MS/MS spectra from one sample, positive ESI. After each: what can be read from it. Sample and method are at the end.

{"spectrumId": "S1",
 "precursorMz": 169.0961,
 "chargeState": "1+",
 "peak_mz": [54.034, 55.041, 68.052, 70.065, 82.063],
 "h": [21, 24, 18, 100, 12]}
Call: Likely formula C8H12N2O2 ([M+H]+, ion C8H13N2O2+). Estimated probability 0.93. RT = 0.7 min.
Peak formulas, by exact mass: 82.063 = C5H8N+ (loss of C3H5NO2); 70.065 = C4H8N+ (loss of C4H5NO2); 54.034 = C3H4N+ (loss of C5H9NO2)

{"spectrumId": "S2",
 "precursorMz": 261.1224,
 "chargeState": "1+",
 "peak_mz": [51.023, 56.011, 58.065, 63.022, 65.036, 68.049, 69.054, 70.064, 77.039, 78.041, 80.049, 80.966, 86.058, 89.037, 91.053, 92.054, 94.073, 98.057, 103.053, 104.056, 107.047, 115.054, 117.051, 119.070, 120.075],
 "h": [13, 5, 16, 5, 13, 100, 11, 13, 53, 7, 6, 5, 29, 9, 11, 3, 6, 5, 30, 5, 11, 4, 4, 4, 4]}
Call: Likely formula C14H16N2O3 ([M+H]+, ion C14H17N2O3+). Likely class: Carboxylic acids and derivatives. Estimated probability 0.97. RT = 1.0 min.
Peak formulas, by exact mass: 119.070 = C5H11O3+ (loss of C9H6N2); 115.054 = C9H7+ (loss of C5H10N2O3); 103.053 = C8H7+ (loss of C6H10N2O3); 91.053 = C7H7+ (loss of C7H10N2O3); 89.037 = C7H5+ (loss of C7H12N2O3); 86.058 = C4H8NO+ (loss of C10H9NO2); 80.049 = C5H6N+ (loss of C9H11NO3); 77.039 = C6H5+ (loss of C8H12N2O3); 70.064 = C4H8N+ (loss of C10H9NO3); 68.049 = C4H6N+ (loss of C10H11NO3); 63.022 = C5H3+ (loss of C9H14N2O3); 58.065 = C3H8N+; 51.023 = C4H3+
Candidates for C14H16N2O3 [M+H]+, with the chance of each: cyclo(Phe-4-Hyp), O=C1C(Cc2ccccc2)N=C(O)C2CC(O)CN12 0.33; cyclo(-L-Phe-D-6-Hyp), O=C1C(Cc2ccccc2)N=C(O)C2(O)CCCN12 0.07; CC12CCC(=O)N1C(Cc1ccccc1)C(=O)N2O 0.06; O=C1NC(Cc2ccccc2)C(=O)N2CCC(O)C12 0.05; other 0.49

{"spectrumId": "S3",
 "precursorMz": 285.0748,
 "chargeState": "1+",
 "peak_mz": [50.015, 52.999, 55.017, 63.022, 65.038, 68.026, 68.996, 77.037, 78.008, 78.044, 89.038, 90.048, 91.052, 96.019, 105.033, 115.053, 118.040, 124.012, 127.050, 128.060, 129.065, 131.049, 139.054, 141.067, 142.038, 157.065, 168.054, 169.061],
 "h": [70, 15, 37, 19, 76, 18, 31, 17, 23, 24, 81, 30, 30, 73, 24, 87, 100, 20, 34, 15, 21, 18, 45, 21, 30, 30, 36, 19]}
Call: Likely formula C16H12O5 ([M+H]+, ion C16H13O5+). Estimated probability 0.98. RT = 1.5 min.
Peak formulas, by exact mass: 157.065 = C11H9O+ (loss of C5H4O4); 139.054 = C11H7+ (loss of C5H6O5); 131.049 = C9H7O+ (loss of C7H6O4); 115.053 = C9H7+ (loss of C7H6O5); 105.033 = C7H5O+ (loss of C9H8O4); 89.038 = C7H5+ (loss of C9H8O5); 77.037 = C6H5+; 68.996 = C3HO2+; 65.038 = C5H5+; 63.022 = C5H3+; 55.017 = C3H3O+
Candidates for C16H12O5 [M+H]+, with the chance of each: Glycitein, COc1cc2c(=O)c(-c3ccc(O)cc3)coc2cc1O 0.27; other 0.73

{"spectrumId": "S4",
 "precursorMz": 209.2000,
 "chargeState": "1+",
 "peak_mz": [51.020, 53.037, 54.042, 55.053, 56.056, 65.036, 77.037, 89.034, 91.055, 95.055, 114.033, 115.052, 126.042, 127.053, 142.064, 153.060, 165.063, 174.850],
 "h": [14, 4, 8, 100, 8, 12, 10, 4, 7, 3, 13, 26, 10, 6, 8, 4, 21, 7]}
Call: Ion formula C13H25N2+; adduct and structure open. Estimated probability 0.98. RT = 1.6 min.
Peak formulas, by exact mass: 91.055 = C7H7+ (loss of C6H18N2); 77.037 = C6H5+ (loss of C7H20N2); 55.053 = C4H7+ (loss of C9H18N2); 53.037 = C4H5+ (loss of C9H20N2)

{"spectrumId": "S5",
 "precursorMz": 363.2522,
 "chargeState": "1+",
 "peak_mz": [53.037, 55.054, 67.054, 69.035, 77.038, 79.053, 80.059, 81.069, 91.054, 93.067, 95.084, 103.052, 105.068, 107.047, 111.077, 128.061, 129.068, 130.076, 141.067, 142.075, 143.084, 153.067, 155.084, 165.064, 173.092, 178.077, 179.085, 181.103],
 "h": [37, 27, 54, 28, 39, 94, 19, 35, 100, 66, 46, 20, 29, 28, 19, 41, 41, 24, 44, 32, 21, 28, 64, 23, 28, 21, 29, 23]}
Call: Likely formula C22H34O4 ([M+H]+, ion C22H35O4+). Estimated probability 0.90. RT = 1.6 min.
Peak formulas, by exact mass: 179.085 = C14H11+ (loss of C8H24O4); 155.084 = C12H11+; 143.084 = C11H11+; 129.068 = C10H9+; 105.068 = C8H9+; 95.084 = C7H11+; 91.054 = C7H7+; 81.069 = C6H9+; 79.053 = C6H7+; 77.038 = C6H5+; 67.054 = C5H7+; 55.054 = C4H7+; 53.037 = C4H5+

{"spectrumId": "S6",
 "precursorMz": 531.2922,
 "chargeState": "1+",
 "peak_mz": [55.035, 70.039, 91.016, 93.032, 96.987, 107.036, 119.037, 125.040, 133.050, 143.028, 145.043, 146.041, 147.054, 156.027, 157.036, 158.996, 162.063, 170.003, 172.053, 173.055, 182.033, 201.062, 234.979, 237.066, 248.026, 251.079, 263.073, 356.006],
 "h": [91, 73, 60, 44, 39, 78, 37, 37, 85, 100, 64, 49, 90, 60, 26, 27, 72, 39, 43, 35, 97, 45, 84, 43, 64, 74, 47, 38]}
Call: Unknown. RT = 1.7 min

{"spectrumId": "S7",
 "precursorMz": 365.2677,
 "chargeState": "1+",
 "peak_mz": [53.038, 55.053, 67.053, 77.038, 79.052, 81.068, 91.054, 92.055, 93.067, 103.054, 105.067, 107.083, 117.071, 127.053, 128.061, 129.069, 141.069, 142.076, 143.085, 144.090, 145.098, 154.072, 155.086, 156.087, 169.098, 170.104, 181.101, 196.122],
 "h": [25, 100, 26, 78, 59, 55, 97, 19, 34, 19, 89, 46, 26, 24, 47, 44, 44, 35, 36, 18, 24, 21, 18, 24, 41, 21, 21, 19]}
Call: Likely formula C22H36O4 ([M+H]+, ion C22H37O4+). Estimated probability 0.93. RT = 1.7 min.
Peak formulas, by exact mass: 181.101 = C14H13+ (loss of C8H24O4); 155.086 = C12H11+; 143.085 = C11H11+; 141.069 = C11H9+; 129.069 = C10H9+; 127.053 = C10H7+; 117.071 = C9H9+; 103.054 = C8H7+; 91.054 = C7H7+; 81.068 = C6H9+; 77.038 = C6H5+; 67.053 = C5H7+; 55.053 = C4H7+; 53.038 = C4H5+

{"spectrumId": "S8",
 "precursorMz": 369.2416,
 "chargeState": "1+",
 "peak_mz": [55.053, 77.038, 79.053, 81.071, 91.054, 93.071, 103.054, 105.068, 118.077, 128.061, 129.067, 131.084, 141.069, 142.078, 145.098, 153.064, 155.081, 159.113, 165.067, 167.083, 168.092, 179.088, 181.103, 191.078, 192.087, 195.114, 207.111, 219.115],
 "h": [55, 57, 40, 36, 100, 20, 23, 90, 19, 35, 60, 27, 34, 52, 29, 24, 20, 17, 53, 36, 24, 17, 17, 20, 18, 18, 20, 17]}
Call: Ion formula C24H33O3+; adduct and structure open. Another ion of the same compound would help confirm this. Estimated probability 0.95. RT = 1.8 min.
Peak formulas, by exact mass: 195.114 = C15H15+ (loss of C9H18O3); 141.069 = C11H9+; 131.084 = C10H11+; 105.068 = C8H9+; 103.054 = C8H7+; 91.054 = C7H7+; 81.071 = C6H9+; 79.053 = C6H7+; 77.038 = C6H5+; 55.053 = C4H7+

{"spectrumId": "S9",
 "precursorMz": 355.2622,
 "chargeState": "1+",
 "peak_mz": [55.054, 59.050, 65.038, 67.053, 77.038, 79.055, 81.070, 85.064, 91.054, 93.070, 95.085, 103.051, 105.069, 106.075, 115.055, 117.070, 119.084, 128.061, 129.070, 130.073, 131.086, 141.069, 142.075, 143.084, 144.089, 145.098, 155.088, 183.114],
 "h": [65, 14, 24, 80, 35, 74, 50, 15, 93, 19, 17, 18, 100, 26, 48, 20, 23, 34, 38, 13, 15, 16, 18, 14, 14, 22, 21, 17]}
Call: Ion formula C24H35O2+; adduct and structure open. Another ion of the same compound would help confirm this. Estimated probability 0.94. RT = 1.9 min.
Peak formulas, by exact mass: 143.084 = C11H11+; 141.069 = C11H9+; 131.086 = C10H11+; 129.070 = C10H9+; 119.084 = C9H11+; 117.070 = C9H9+; 115.055 = C9H7+; 105.069 = C8H9+; 95.085 = C7H11+; 93.070 = C7H9+; 91.054 = C7H7+; 85.064 = C5H9O+; 81.070 = C6H9+; 79.055 = C6H7+; 77.038 = C6H5+; 67.053 = C5H7+; 65.038 = C5H5+; 59.050 = C3H7O+; 55.054 = C4H7+

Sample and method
Species: Antarctic bacteria
MS platform: Agilent QTOF
Study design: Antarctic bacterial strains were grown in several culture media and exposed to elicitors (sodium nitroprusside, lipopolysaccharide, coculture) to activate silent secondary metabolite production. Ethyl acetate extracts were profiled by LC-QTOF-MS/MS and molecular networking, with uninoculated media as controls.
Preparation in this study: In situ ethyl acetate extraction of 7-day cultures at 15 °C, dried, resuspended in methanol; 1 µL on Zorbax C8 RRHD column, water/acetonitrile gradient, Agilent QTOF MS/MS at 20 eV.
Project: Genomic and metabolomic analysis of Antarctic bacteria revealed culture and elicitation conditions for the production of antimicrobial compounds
